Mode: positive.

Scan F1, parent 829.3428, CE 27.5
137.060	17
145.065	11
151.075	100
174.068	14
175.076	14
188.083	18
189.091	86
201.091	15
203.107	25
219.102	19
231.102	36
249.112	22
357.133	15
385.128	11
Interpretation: Composition C46H53O14+; not identified further.
Peaks:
385.128 = C21H21O7+
357.133 = C20H21O6+
249.112 = C14H17O4+
231.102 = C14H15O3+
219.102 = C13H15O3+
203.107 = C13H15O2+
201.091 = C13H13O2+
189.091 = C12H13O2+
188.083 = C12H12O2+•
175.076 = C11H11O2+
174.068 = C11H10O2+•
151.075 = C9H11O2+
145.065 = C10H9O+
137.060 = C8H9O2+
Ranked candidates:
COc1ccc(C2OCC3C2COC3C2C(=O)C=C3OCOC3(Oc3ccc(C4OCC5C(c6ccc(OCC=C(C)C)c(OC)c6)OCC45)cc3OC)C2O)cc1OC as [M+H]+: 0.13
COc1ccc(C2OCC3C(c4ccc(OC(C)=O)c(OC)c4)OCC23)cc1OC as [2M+H]+: 0.07
something else: 0.80

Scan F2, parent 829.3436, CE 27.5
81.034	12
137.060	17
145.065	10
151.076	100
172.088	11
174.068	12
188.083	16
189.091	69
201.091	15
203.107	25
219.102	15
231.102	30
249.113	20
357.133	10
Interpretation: Composition C46H53O14+; not identified further.
Peaks:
357.133 = C20H21O6+
249.113 = C14H17O4+
231.102 = C14H15O3+
219.102 = C13H15O3+
203.107 = C13H15O2+
201.091 = C13H13O2+
189.091 = C12H13O2+
188.083 = C12H12O2+•
174.068 = C11H10O2+•
172.088 = C12H12O+•
151.076 = C9H11O2+
145.065 = C10H9O+
137.060 = C8H9O2+
81.034 = C5H5O+
Ranked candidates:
COc1ccc(C2OCC3C2COC3C2C(=O)C=C3OCOC3(Oc3ccc(C4OCC5C(c6ccc(OCC=C(C)C)c(OC)c6)OCC45)cc3OC)C2O)cc1OC as [M+H]+: 0.13
COc1ccc(C2OCC3C(c4ccc(OC(C)=O)c(OC)c4)OCC23)cc1OC as [2M+H]+: 0.07
something else: 0.80

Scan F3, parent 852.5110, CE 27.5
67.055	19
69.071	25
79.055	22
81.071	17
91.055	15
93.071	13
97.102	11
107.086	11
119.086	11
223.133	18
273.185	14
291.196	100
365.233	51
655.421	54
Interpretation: C45H74NO14+; most likely C45H70O14 as [M+NH4]+. No structure assigned.
Peaks:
655.421 = C39H59O8+
365.233 = C21H33O5+
291.196 = C18H27O3+
273.185 = C18H25O2+
223.133 = C13H19O3+
119.086 = C9H11+
107.086 = C8H11+
97.102 = C7H13+
93.071 = C7H9+
91.055 = C7H7+
81.071 = C6H9+
79.055 = C6H7+
69.071 = C5H9+
67.055 = C5H7+

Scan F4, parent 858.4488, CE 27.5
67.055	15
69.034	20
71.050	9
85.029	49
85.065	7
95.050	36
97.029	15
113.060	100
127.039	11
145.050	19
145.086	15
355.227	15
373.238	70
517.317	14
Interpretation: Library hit: COC1CC(OC2CCC3(C)C(CCC45CCC(C6=CC(=O)OC6)C(C)(CCC43)C5=O)C2)OC(C)C1OC1OC(COC2OC(CO)C(O)C(O)C2O)C(O)C(O)C1O; C42H64O17; [M+NH4]+. The isomer COC1CC(OC2CCC3(C)C(=CCC4C3CCC3(C)C(C5=CC(=O)OC5)CCC43O)C2)OC(C)C1OC1OC(COC2OC(CO)C(O)C(O)C2O)C(O)C(O)C1O fits about as well. Compound class: Organic oxygen compounds / Organooxygen compounds.
Peaks:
517.317 = C30H45O7+
373.238 = C23H33O4+
355.227 = C23H31O3+
145.086 = C7H13O3+
145.050 = C6H9O4+
127.039 = C6H7O3+
113.060 = C6H9O2+
97.029 = C5H5O2+
95.050 = C6H7O+
85.065 = C5H9O+
85.029 = C4H5O2+
71.050 = C4H7O+
69.034 = C4H5O+
67.055 = C5H7+

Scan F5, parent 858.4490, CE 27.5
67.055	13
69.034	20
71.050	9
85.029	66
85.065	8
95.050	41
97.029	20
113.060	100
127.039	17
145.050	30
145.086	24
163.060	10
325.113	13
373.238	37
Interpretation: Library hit: COC1CC(OC2CCC3(C)C(CCC45CCC(C6=CC(=O)OC6)C(C)(CCC43)C5=O)C2)OC(C)C1OC1OC(COC2OC(CO)C(O)C(O)C2O)C(O)C(O)C1O; C42H64O17; [M+NH4]+. A positional isomer or stereoisomer could give the same spectrum.
Peaks:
373.238 = C23H33O4+
325.113 = C12H21O10+
163.060 = C6H11O5+
145.086 = C7H13O3+
145.050 = C6H9O4+
127.039 = C6H7O3+
113.060 = C6H9O2+
97.029 = C5H5O2+
95.050 = C6H7O+
85.065 = C5H9O+
85.029 = C4H5O2+
71.050 = C4H7O+
69.034 = C4H5O+
67.055 = C5H7+

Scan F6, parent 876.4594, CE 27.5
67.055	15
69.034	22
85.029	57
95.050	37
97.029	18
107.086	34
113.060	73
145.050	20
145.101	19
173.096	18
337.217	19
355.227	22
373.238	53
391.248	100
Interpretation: Level 3: related to the [M+NH4]+ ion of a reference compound, COC1CC(OC2CCC3(C)C(CCC45CCC(C6=CC(=O)OC6)C(C)(CCC43)C5=O)C2)OC(C)C1OC1OC(COC2OC(CO)C(O)C(O)C2O)C(O)C(O)C1O, with +H2O (+18.0106 Da). That gives C42H70NO18+. The formula is firmer than the structure.
Peaks:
391.248 = C23H35O5+
373.238 = C23H33O4+
355.227 = C23H31O3+
337.217 = C23H29O2+
145.101 = C11H13+
145.050 = C6H9O4+
113.060 = C6H9O2+
107.086 = C8H11+
97.029 = C5H5O2+
95.050 = C6H7O+
85.029 = C4H5O2+
69.034 = C4H5O+
67.055 = C5H7+

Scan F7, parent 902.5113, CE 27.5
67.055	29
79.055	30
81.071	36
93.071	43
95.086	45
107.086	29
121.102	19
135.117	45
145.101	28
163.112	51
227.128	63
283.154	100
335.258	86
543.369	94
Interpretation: C45H76NO17+; most likely C45H72O17 as [M+NH4]+. No structure assigned.
Peaks:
543.369 = C33H51O6+
335.258 = C21H35O3+
283.154 = C15H23O5+
227.128 = C12H19O4+
163.112 = C11H15O+
145.101 = C11H13+
135.117 = C10H15+
121.102 = C9H13+
107.086 = C8H11+
95.086 = C7H11+
93.071 = C7H9+
81.071 = C6H9+
79.055 = C6H7+
67.055 = C5H7+

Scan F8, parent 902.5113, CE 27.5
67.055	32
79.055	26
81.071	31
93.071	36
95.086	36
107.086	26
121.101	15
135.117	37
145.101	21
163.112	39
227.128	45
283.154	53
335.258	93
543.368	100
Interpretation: C45H76NO17+; most likely C45H72O17 as [M+NH4]+. No structure assigned.
Peaks:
543.368 = C33H51O6+
335.258 = C21H35O3+
283.154 = C15H23O5+
227.128 = C12H19O4+
163.112 = C11H15O+
145.101 = C11H13+
135.117 = C10H15+
121.101 = C9H13+
107.086 = C8H11+
95.086 = C7H11+
93.071 = C7H9+
81.071 = C6H9+
79.055 = C6H7+
67.055 = C5H7+

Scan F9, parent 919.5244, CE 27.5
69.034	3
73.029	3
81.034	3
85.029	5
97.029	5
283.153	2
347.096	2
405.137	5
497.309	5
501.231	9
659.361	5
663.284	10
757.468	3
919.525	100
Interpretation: C44H80NaO18+; most likely C44H80O18 as [M+Na]+. No structure assigned. Class: Saccharolipids.
Peaks:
919.525 = precursor
663.284 = C28H48NaO16+
659.361 = C31H56NaO13+
501.231 = C22H38NaO11+
497.309 = C25H46NaO8+
405.137 = C15H26NaO11+
347.096 = C12H20NaO10+
283.153 = C13H24NaO5+
97.029 = C5H5O2+
85.029 = C4H5O2+
81.034 = C5H5O+
73.029 = C3H5O2+
69.034 = C4H5O+

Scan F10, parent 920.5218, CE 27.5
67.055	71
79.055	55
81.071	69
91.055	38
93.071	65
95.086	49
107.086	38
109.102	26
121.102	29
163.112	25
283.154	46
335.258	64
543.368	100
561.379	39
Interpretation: C45H78NO18+; most likely C45H74O18 as [M+NH4]+. No structure assigned.
Peaks:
561.379 = C33H53O7+
543.368 = C33H51O6+
335.258 = C21H35O3+
283.154 = C15H23O5+
163.112 = C11H15O+
121.102 = C9H13+
109.102 = C8H13+
107.086 = C8H11+
95.086 = C7H11+
93.071 = C7H9+
91.055 = C7H7+
81.071 = C6H9+
79.055 = C6H7+
67.055 = C5H7+

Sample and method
Source given for the study: Zanthoxylum armatum
MS platform: Q Exactive
Dataset: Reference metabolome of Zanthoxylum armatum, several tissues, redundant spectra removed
